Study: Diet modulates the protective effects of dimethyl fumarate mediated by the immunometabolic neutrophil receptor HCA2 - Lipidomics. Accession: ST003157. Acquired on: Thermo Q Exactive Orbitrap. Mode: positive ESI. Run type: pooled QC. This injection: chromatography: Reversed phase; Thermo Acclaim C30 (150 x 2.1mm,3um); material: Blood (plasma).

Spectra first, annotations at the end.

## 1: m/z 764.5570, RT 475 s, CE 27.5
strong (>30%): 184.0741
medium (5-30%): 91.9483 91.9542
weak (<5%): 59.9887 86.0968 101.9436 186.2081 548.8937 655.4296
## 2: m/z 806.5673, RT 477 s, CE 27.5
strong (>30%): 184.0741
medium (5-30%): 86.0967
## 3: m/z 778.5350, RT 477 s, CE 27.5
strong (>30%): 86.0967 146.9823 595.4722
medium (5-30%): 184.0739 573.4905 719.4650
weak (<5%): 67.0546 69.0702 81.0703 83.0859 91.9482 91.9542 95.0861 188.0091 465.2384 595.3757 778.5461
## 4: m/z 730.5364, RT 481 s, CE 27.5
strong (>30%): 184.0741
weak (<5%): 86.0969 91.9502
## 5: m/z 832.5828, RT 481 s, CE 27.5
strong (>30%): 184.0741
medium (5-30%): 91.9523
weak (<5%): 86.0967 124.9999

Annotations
1 (764.5570): Lipid: PC O-36:6 (C44H78NO7P, [M+H]+).
Peak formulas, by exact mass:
184.0741 C5H15NO4P+
2 (806.5673): [M+H]+ of PC 38:6, C46H80NO8P (rule-based lipid annotation). Only the total of carbons and double bonds is known.
Peak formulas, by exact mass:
86.0967 C5H12N+
184.0741 C5H15NO4P+
3 (778.5350): Ion C42H78NNaO8P+, likely [M+Na]+ of C42H78NO8P; structure open.
Peak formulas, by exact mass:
86.0967 C5H12N+
146.9823 C2H5NaO4P+
719.4650 C39H69NaO8P+ (loss of C3H9N)
778.5461 C42H78NNaO8P+ precursor
4 (730.5364): Fragments are those of a phosphatidylcholine. Mass fits PC 32:2, C40H76NO8P, as [M+H]+.
Peak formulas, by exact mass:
86.0969 C5H12N+
184.0741 C5H15NO4P+
5 (832.5828): Fragments are those of a phosphatidylcholine. Mass fits PC 40:7, C48H82NO8P, as [M+H]+. Only the total of carbons and double bonds is known.
Peak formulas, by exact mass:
184.0741 C5H15NO4P+
